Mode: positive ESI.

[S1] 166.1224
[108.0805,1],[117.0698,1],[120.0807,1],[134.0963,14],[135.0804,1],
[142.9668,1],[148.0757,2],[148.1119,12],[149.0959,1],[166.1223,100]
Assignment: Composition C10H16NO+; not identified further. (p = 1.00). Elutes at 0.6 min.

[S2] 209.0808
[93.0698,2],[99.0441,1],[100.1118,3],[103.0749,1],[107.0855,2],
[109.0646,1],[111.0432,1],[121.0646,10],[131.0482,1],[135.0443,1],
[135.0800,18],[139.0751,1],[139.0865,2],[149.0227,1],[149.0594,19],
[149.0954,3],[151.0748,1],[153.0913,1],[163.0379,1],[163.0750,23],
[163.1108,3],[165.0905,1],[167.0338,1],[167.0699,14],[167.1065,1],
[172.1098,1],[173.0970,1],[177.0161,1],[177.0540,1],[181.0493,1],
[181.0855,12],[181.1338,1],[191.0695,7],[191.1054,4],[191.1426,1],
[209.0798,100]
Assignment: Fragment formulas: 163.0750 C10H11O2+, 149.0594 C9H9O2+, 135.0800 C9H11O+. Composition C11H13O4+; not identified further. (p = 1.00). Elutes at 2.8 min.

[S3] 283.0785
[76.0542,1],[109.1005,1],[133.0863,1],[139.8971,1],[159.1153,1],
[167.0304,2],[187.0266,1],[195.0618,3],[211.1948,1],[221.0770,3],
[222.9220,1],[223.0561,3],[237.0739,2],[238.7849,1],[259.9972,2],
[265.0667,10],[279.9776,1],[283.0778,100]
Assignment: Main product ions: 265.0667 C11H14NaO6+, 221.0770 C10H14NaO4+, 195.0618 C8H12NaO4+. Composition C11H16NaO7+; not identified further. (p = 0.93). Elutes at 1.8 min.

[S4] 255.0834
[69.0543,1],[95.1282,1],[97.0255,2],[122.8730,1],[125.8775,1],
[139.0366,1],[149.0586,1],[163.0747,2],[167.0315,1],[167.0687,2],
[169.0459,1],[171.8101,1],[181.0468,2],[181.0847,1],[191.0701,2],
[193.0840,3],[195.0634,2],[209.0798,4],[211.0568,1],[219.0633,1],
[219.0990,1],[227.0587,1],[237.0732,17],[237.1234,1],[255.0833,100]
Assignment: Fragments: 237.0732 C10H14NaO5+, 181.0468 C7H10NaO4+. Likely formula C10H16O6 ([M+Na]+, ion C10H16NaO6+). (p = 0.96). Elutes at 2.4 min.

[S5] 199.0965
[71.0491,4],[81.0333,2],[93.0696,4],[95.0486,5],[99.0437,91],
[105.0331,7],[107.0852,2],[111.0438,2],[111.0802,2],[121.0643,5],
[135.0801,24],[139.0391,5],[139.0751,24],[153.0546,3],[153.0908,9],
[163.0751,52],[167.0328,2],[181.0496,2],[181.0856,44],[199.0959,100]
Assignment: Likely formula C10H14O4 ([M+H]+, ion C10H15O4+). (p = 0.86). Elutes at 2.2 min.
Chance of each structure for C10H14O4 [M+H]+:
1-(2-methyl-5-oxooxolan-2-yl)pentane-1,4-dione, CC(=O)CCC(=O)C1(C)CCC(=O)O1 (20%)
not listed (80%)

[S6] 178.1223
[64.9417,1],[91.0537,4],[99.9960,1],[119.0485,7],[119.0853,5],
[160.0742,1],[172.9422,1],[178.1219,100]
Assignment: Composition C11H16NO+; not identified further. (p = 1.00). Elutes at 1.0 min.

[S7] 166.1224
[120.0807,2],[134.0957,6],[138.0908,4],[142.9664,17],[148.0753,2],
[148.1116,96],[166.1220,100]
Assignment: Fragment formulas: 148.1116 C10H14N+, 138.0908 C8H12NO+, 134.0957 C9H12N+. Composition C10H16NO+; not identified further. (p = 1.00). Elutes at 1.5 min.

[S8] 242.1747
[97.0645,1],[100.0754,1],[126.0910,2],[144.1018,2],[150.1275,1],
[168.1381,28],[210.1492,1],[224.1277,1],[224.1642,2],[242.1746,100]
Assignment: Peaks explained: 224.1642 C13H22NO2+, 210.1492 C12H20NO2+, 168.1381 C10H18NO+, 144.1018 C7H14NO2+, 126.0910 C7H12NO+. Likely formula C13H23NO3 ([M+H]+, ion C13H24NO3+). (p = 0.95). Elutes at 0.6 min.

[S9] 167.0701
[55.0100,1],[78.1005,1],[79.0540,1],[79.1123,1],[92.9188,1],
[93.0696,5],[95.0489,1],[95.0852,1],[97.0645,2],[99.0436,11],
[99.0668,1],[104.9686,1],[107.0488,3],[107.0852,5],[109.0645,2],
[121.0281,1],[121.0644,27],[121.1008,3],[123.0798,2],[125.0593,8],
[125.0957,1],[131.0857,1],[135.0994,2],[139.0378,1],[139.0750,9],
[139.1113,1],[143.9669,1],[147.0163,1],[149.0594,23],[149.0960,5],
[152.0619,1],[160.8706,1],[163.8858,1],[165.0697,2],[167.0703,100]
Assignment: Fragment formulas: 149.0594 C9H9O2+, 139.0750 C8H11O2+, 121.0644 C8H9O+, 99.0436 C5H7O2+. Composition C9H11O3+; not identified further. (p = 1.00). Elutes at 1.7 min.

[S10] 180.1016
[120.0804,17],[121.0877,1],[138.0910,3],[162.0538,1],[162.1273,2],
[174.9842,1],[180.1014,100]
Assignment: Composition C10H14NO2+; not identified further. (p = 1.00). Elutes at 2.0 min.

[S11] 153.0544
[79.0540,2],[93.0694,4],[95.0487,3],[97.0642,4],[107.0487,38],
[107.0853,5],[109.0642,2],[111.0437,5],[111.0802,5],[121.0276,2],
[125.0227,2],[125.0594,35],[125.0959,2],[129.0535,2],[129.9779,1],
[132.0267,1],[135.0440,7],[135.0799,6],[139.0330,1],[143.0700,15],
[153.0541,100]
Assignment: Composition C8H9O3+; not identified further. (p = 1.00). Elutes at 2.1 min.

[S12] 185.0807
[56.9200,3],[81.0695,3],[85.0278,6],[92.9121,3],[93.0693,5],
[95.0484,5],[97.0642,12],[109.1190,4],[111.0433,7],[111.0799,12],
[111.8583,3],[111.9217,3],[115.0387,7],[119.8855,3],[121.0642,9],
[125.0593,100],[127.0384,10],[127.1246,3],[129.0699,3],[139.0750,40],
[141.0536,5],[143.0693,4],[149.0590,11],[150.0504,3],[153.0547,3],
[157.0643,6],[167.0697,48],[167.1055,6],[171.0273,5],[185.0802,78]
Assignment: Likely formula C9H12O4 ([M+H]+, ion C9H13O4+). (p = 0.80). Elutes at 2.3 min.

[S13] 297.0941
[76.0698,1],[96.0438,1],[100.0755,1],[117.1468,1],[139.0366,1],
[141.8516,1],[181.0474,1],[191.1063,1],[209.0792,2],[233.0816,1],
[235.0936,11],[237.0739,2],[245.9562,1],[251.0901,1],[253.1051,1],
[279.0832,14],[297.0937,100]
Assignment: Peaks explained: 279.0832 C12H16NaO6+, 235.0936 C11H16NaO4+. Likely formula C12H18O7 ([M+Na]+, ion C12H18NaO7+). (p = 0.97). Elutes at 2.4 min.

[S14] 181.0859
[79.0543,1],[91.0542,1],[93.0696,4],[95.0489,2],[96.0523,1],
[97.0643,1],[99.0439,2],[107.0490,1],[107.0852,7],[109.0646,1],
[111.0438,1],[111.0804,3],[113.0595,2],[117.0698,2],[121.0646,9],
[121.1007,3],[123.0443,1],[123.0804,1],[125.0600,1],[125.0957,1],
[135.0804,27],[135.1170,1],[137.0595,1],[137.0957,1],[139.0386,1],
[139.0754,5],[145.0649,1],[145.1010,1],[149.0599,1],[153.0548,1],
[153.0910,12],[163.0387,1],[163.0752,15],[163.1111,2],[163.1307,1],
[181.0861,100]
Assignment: Assigned ions: 163.0752 C10H11O2+, 153.0910 C9H13O2+, 139.0754 C8H11O2+, 135.0804 C9H11O+, 121.0646 C8H9O+, 107.0852 C8H11+. Composition C10H13O3+; not identified further. (p = 1.00). Elutes at 3.3 min.

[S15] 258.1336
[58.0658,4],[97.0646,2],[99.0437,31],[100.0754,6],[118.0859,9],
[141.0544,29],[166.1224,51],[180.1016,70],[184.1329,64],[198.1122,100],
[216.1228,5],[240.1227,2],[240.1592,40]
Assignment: Likely formula C12H19NO5 ([M+H]+, ion C12H20NO5+). (p = 0.74). Elutes at 3.3 min.

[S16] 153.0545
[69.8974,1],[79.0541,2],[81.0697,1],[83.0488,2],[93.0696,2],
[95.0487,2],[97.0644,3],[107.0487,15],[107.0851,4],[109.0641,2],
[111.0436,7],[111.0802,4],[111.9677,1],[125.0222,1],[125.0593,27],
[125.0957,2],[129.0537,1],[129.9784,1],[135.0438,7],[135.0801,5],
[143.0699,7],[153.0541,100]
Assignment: Main product ions: 125.0593 C7H9O2+, 107.0487 C7H7O+. Composition C8H9O3+; not identified further. (p = 1.00). Elutes at 1.8 min.

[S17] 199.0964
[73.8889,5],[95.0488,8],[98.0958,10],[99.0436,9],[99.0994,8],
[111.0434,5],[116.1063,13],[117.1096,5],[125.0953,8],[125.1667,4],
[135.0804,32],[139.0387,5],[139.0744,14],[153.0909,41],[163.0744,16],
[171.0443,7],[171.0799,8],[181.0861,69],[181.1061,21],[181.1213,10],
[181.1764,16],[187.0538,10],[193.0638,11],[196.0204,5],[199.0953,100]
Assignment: Likely formula C10H14O4 ([M+H]+, ion C10H15O4+). (p = 0.93). Elutes at 3.2 min.

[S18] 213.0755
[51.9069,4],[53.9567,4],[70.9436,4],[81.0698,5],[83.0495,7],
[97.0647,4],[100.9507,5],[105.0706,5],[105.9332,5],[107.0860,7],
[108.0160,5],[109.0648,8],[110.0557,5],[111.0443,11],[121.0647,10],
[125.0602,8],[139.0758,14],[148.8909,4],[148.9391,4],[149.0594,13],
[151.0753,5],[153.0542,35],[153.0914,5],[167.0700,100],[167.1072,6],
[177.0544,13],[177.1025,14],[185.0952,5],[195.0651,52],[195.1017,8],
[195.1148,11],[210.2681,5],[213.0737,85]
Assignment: Fragment formulas: 195.0651 C10H11O4+, 167.0700 C9H11O3+, 153.0542 C8H9O3+, 139.0758 C8H11O2+. Likely formula C10H12O5 ([M+H]+, ion C10H13O5+). (p = 0.82). Elutes at 2.2 min.

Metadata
Source given for the study: environmental samples
Instrument: LTQ Orbitrap Elite
Study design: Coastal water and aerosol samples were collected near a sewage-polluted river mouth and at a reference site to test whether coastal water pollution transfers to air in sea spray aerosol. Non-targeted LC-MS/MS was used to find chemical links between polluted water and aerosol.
This injection: material: sea spray aerosol on filter
Project: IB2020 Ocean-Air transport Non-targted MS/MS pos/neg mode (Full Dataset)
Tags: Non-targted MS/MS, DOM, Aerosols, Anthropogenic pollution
